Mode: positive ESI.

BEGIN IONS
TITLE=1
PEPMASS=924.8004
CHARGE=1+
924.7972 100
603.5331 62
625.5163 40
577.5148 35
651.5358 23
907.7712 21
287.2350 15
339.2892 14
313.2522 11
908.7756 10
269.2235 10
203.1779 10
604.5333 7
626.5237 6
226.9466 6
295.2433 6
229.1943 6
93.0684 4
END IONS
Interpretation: triacylglycerol; TG 56:6; C59H102O6; [M+NH4]+. Only the total of carbons and double bonds is known.
Fragment ions: 924.7972 precursor; 907.7712 C59H103O6+; 651.5358 C43H71O4+; 626.5237 C41H70O4+•; 625.5163 C41H69O4+; 603.5331 C39H71O4+; 577.5148 C37H69O4+; 339.2892 C21H39O3+; 313.2522 C22H33O+; 287.2350 C20H31O+; 229.1943 C17H25+

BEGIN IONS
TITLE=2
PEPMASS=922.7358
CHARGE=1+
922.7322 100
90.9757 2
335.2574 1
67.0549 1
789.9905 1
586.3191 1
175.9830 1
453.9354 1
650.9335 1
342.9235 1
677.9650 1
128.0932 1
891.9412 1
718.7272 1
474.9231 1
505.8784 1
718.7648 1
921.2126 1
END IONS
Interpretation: Unknown.

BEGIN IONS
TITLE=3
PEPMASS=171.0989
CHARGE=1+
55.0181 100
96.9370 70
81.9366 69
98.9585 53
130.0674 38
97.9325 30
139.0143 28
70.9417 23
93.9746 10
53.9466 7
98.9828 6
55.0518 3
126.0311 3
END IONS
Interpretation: Not annotated.

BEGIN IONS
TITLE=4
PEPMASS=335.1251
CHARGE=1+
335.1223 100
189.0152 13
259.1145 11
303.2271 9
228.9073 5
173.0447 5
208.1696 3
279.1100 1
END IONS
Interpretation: Unknown.

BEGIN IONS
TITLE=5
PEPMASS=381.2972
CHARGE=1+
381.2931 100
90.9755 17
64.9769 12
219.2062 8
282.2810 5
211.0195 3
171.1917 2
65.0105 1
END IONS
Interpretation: Unknown.

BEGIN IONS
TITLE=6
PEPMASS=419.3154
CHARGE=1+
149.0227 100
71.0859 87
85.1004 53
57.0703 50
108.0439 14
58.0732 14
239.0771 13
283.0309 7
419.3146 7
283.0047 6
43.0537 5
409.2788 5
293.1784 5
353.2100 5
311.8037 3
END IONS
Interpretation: Level 2: Diisononyl phthalate | C26H42O4 | [M+H]+ | C(CCCC(C)C)CCOC(=O)c1ccccc1C(=O)OCCCCCCC(C)C Stereochemistry is not determined. Compound class: Benzene and substituted derivatives.
Fragment ions: 419.3146 precursor; 149.0227 C8H5O3+; 85.1004 C6H13+; 71.0859 C5H11+; 57.0703 C4H9+

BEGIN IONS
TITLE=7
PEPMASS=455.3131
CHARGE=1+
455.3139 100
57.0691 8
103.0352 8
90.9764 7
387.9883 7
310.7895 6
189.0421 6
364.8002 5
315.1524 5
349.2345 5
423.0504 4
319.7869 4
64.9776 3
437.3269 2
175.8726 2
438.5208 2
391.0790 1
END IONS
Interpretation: Unassigned.

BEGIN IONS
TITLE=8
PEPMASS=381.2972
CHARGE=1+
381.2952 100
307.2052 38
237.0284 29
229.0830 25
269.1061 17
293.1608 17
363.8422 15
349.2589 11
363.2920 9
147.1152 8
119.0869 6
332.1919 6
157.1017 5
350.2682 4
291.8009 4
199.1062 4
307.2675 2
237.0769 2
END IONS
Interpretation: No annotation.

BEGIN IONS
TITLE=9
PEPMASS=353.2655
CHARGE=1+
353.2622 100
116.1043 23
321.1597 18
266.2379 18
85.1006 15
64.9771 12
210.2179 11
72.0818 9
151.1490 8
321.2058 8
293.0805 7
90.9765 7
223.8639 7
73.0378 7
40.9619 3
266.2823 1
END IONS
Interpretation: No confident match or formula.

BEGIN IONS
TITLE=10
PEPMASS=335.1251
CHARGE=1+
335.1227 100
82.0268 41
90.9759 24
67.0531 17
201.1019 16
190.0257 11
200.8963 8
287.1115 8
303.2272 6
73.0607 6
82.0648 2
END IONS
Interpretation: Unassigned.

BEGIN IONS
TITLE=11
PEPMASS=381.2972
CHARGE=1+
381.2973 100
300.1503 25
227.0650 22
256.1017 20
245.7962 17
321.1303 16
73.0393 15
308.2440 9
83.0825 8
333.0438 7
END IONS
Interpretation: No confident match or formula.

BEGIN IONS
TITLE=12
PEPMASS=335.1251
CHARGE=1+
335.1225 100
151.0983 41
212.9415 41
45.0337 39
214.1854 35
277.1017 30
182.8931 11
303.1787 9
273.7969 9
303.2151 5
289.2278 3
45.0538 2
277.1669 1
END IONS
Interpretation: No confident match or formula.

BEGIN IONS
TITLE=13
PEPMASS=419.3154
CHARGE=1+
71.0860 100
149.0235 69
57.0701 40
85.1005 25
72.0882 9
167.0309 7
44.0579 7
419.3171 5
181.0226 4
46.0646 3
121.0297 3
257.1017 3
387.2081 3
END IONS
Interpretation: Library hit: Diisononyl phthalate; C26H42O4; [M+H]+; CC(C)CCCCCCOC(=O)c1ccccc1C(=O)OCCCCCCC(C)C. Alternative with the same formula: Bis(3,5,5-trimethylhexyl) phthalate (CC(CCOC(=O)c1ccccc1C(=O)OCCC(C)CC(C)(C)C)CC(C)(C)C). Class: Benzenoids > Benzene and substituted derivatives.
Fragment ions: 419.3171 precursor; 149.0235 C8H5O3+; 85.1005 C6H13+; 71.0860 C5H11+; 57.0701 C4H9+

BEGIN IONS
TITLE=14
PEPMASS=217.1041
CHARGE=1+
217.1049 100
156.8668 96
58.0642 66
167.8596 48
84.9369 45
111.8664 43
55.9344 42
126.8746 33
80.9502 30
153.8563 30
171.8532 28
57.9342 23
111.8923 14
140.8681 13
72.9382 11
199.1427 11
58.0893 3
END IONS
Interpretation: Not annotated.

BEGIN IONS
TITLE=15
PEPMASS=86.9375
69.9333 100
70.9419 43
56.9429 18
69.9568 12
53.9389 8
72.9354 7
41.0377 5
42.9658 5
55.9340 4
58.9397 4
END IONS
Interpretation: No confident match or formula.

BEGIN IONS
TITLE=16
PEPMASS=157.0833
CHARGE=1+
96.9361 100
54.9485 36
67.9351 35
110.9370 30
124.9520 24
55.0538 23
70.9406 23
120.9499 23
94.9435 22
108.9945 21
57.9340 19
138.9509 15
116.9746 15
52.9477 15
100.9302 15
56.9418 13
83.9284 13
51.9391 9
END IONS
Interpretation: No confident match or formula.

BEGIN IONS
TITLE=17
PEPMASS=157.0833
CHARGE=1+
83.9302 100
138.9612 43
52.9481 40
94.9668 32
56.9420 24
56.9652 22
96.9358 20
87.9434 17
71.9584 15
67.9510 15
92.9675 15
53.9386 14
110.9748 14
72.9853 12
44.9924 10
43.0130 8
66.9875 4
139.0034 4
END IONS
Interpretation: No confident match or formula.

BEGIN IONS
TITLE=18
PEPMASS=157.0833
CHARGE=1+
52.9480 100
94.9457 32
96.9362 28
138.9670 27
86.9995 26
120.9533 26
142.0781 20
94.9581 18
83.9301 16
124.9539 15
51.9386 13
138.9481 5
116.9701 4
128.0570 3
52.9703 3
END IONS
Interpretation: No confident match or formula.

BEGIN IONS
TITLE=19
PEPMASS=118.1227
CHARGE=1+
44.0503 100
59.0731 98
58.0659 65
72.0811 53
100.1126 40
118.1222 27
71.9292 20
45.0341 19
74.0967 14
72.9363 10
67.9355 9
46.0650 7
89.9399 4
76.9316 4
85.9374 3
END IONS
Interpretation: Ion formula C6H16NO+; adduct and structure open. This ion alone may not settle the call. Estimated probability 0.97.
Fragment ions: 118.1222 precursor; 100.1126 C6H14N+; 74.0967 C4H12N+; 72.0811 C4H10N+; 58.0659 C3H8N+; 46.0650 C2H8N+; 45.0341 C2H5O+; 44.0503 C2H6N+

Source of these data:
Source: Homo sapiens
Mass spectrometer: 6545 Q-TOF LC/MS
Data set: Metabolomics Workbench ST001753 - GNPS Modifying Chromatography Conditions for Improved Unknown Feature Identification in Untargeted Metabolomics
Tags: GNPS
